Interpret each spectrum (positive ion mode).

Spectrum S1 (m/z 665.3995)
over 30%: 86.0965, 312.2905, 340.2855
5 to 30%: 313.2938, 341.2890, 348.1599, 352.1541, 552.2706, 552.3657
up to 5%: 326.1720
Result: Unknown. Eluted at 1530 s.

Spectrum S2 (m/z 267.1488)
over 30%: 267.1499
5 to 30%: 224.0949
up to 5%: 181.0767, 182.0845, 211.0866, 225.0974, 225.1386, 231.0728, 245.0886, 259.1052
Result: Composition C17H19N2O+; not identified further. Estimated probability 0.97. Eluted at 1517 s.
Assigned peaks: 181.0767 = C12H9N2+ loss of C5H10O; 211.0866 = C13H11N2O+ loss of C4H8; 224.0949 = C14H12N2O+•; 225.1386 = C15H17N2+ loss of C2H2O; 267.1499 = C17H19N2O+ precursor

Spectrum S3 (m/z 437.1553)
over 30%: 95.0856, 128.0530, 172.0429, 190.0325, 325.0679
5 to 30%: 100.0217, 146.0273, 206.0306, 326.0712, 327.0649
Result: C21H29N2O4S2+; most likely C21H28N2O4S2 as [M+H]+. No structure assigned. Class: Carboxylic acids and derivatives. Estimated probability 0.96. Eluted at 1461 s.
Assigned peaks: 95.0856 = C7H11+; 100.0217 = C4H6NS+; 128.0530 = C6H10NS+; 146.0273 = C5H8NO2S+; 172.0429 = C7H10NO2S+; 190.0325 = C10H8NOS+; 206.0306 = C7H12NO2S2+; 325.0679 = C14H17N2O3S2+

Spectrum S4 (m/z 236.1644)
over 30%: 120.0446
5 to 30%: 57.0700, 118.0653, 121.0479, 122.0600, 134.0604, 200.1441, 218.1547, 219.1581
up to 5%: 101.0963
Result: C14H22NO2+; most likely C14H21NO2 as [M+H]+. No structure assigned. Class: Benzene and substituted derivatives. Estimated probability 0.99. Eluted at 1486 s.
Assigned peaks: 57.0700 = C4H9+; 101.0963 = C6H13O+; 118.0653 = C8H8N+; 120.0446 = C7H6NO+; 122.0600 = C7H8NO+; 134.0604 = C8H8NO+; 200.1441 = C14H18N+ loss of 2 H2O; 218.1547 = C14H20NO+ loss of H2O

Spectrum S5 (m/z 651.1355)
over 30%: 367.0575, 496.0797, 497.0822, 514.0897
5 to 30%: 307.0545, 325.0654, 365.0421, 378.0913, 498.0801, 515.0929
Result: C34H27N4O6S2+; most likely C34H26N4O6S2 as [M+H]+. No structure assigned. Class: Benzene and substituted derivatives. Estimated probability 0.98. Eluted at 1510 s.
Assigned peaks: 496.0797 = C27H18N3O3S2+; 514.0897 = C27H20N3O4S2+

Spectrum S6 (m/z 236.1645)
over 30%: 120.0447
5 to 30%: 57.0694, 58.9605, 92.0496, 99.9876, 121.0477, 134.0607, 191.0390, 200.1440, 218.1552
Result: Composition C14H22NO2+; not identified further. Estimated probability 0.97. Eluted at 1470 s.
Assigned peaks: 57.0694 = C4H9+; 92.0496 = C6H6N+; 120.0447 = C7H6NO+; 134.0607 = C8H8NO+; 200.1440 = C14H18N+ loss of 2 H2O; 218.1552 = C14H20NO+ loss of H2O

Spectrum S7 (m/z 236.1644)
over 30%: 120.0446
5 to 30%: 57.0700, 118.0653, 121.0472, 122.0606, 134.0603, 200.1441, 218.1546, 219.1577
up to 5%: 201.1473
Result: C14H22NO2+; most likely C14H21NO2 as [M+H]+. No structure assigned. Class: Benzene and substituted derivatives. Estimated probability 0.99. Eluted at 1488 s.
Assigned peaks: 57.0700 = C4H9+; 118.0653 = C8H8N+; 120.0446 = C7H6NO+; 122.0606 = C7H8NO+; 134.0603 = C8H8NO+; 200.1441 = C14H18N+ loss of 2 H2O; 218.1546 = C14H20NO+ loss of H2O

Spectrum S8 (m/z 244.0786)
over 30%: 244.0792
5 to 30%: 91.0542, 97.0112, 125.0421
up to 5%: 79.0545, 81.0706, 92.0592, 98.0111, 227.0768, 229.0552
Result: Composition C14H14NOS+; not identified further. Estimated probability 1.00. Eluted at 1546 s.
Assigned peaks: 79.0545 = C6H7+; 81.0706 = C6H9+; 91.0542 = C7H7+; 97.0112 = C5H5S+; 125.0421 = C7H9S+; 244.0792 = C14H14NOS+ precursor

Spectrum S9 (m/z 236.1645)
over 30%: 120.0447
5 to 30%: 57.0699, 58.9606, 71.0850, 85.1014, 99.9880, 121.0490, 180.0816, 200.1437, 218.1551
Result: C14H22NO2+; most likely C14H21NO2 as [M+H]+. No structure assigned. Class: Benzene and substituted derivatives. Estimated probability 0.94. Eluted at 1471 s.
Assigned peaks: 57.0699 = C4H9+; 71.0850 = C5H11+; 85.1014 = C6H13+; 120.0447 = C7H6NO+; 200.1437 = C14H18N+ loss of 2 H2O; 218.1551 = C14H20NO+ loss of H2O

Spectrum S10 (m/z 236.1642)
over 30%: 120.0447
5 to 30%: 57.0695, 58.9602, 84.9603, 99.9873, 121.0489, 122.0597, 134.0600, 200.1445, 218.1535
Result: C14H22NO2+; most likely C14H21NO2 as [M+H]+. No structure assigned. Class: Benzene and substituted derivatives. Estimated probability 0.94. Eluted at 1473 s.
Assigned peaks: 57.0695 = C4H9+; 120.0447 = C7H6NO+; 122.0597 = C7H8NO+; 134.0600 = C8H8NO+; 200.1445 = C14H18N+ loss of 2 H2O; 218.1535 = C14H20NO+ loss of H2O

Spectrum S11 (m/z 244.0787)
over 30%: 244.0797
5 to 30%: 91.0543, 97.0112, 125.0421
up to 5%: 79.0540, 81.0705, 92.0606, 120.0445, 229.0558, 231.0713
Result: Composition C14H14NOS+; not identified further. Estimated probability 1.00. Eluted at 1545 s.
Assigned peaks: 79.0540 = C6H7+; 81.0705 = C6H9+; 91.0543 = C7H7+; 97.0112 = C5H5S+; 120.0445 = C7H6NO+; 125.0421 = C7H9S+; 229.0558 = C13H11NOS+•; 244.0797 = C14H14NOS+ precursor

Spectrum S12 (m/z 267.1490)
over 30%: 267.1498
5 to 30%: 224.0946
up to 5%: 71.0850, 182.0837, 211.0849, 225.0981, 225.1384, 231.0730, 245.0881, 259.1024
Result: Composition C17H19N2O+; not identified further. Estimated probability 0.97. Eluted at 1519 s.
Assigned peaks: 71.0850 = C5H11+; 224.0946 = C14H12N2O+•; 225.1384 = C15H17N2+ loss of C2H2O; 267.1498 = C17H19N2O+ precursor

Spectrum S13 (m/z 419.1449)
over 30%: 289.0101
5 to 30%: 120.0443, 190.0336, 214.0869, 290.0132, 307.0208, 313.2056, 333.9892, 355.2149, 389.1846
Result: Composition C21H27N2O3S2+; not identified further. This ion alone may not settle the call. Estimated probability 0.93. Eluted at 1462 s.
Assigned peaks: 120.0443 = C7H6NO+; 214.0869 = C13H12NO2+; 289.0101 = C13H9N2O2S2+; 307.0208 = C13H11N2O3S2+

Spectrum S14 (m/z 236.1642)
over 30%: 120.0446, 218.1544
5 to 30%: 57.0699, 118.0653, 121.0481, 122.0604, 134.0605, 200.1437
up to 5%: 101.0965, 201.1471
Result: Level 3: related to the [M+H]+ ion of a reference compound, CCCCCCCNc1c(O)cccc1C(=O)O, with -O (-15.9949 Da). That gives C14H21NO2 ([M+H]+). The formula is firmer than the structure. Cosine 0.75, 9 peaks. Eluted at 1485 s.
Assigned peaks: 57.0699 = C4H9+; 118.0653 = C8H8N+; 120.0446 = C7H6NO+; 122.0604 = C7H8NO+; 134.0605 = C8H8NO+; 200.1437 = C14H18N+ loss of 2 H2O; 218.1544 = C14H20NO+ loss of H2O

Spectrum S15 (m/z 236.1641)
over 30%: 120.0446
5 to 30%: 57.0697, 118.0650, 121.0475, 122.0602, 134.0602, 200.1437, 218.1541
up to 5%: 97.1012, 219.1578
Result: C14H22NO2+; most likely C14H21NO2 as [M+H]+. No structure assigned. Class: Benzene and substituted derivatives. Estimated probability 0.99. Eluted at 1481 s.
Assigned peaks: 57.0697 = C4H9+; 97.1012 = C7H13+; 118.0650 = C8H8N+; 120.0446 = C7H6NO+; 122.0602 = C7H8NO+; 134.0602 = C8H8NO+; 200.1437 = C14H18N+ loss of 2 H2O; 218.1541 = C14H20NO+ loss of H2O

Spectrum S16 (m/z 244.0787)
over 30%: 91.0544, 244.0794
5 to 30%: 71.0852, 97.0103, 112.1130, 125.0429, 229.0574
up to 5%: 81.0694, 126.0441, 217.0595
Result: Composition C14H14NOS+; not identified further. Estimated probability 1.00. Eluted at 1541 s.
Assigned peaks: 81.0694 = C6H9+; 91.0544 = C7H7+; 97.0103 = C5H5S+; 125.0429 = C7H9S+; 244.0794 = C14H14NOS+ precursor

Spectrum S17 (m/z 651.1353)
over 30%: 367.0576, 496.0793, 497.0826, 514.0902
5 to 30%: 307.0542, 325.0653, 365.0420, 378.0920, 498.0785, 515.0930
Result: C34H27N4O6S2+; most likely C34H26N4O6S2 as [M+H]+. No structure assigned. Class: Benzene and substituted derivatives. Estimated probability 0.98. Eluted at 1514 s.
Assigned peaks: 496.0793 = C27H18N3O3S2+; 514.0902 = C27H20N3O4S2+

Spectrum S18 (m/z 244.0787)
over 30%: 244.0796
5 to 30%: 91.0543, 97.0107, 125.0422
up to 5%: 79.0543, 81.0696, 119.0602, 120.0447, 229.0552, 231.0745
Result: Composition C14H14NOS+; not identified further. Estimated probability 1.00. Eluted at 1543 s.
Assigned peaks: 79.0543 = C6H7+; 81.0696 = C6H9+; 91.0543 = C7H7+; 97.0107 = C5H5S+; 120.0447 = C7H6NO+; 125.0422 = C7H9S+; 229.0552 = C13H11NOS+•; 244.0796 = C14H14NOS+ precursor

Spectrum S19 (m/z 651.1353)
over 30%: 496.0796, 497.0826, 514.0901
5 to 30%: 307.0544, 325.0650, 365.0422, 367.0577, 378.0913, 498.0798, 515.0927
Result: C34H27N4O6S2+; most likely C34H26N4O6S2 as [M+H]+. No structure assigned. Class: Benzene and substituted derivatives. Estimated probability 0.98. Eluted at 1513 s.
Assigned peaks: 496.0796 = C27H18N3O3S2+; 514.0901 = C27H20N3O4S2+

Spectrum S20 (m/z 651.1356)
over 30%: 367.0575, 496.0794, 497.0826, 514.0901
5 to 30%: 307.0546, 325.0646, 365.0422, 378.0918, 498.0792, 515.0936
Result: C34H27N4O6S2+; most likely C34H26N4O6S2 as [M+H]+. No structure assigned. Class: Benzene and substituted derivatives. Estimated probability 0.98. Eluted at 1511 s.
Assigned peaks: 496.0794 = C27H18N3O3S2+; 514.0901 = C27H20N3O4S2+

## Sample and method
Source: Pseudomonas protegens
Acquired on: maXis
Study design: Paired omics dataset of Pseudomonas, Streptomyces and Nocardia strains grown in different media, with medium controls and blanks. Metabolites were profiled by LC-MS for molecular networking.
Preparation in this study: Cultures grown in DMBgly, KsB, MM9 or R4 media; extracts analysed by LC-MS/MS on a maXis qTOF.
Medium: DMBgly
Strain: Pf5
Data set: Dataset Creation from GNPS Molcular Networking - Pseudomonas, streptomycetes, and Nocardia spp.
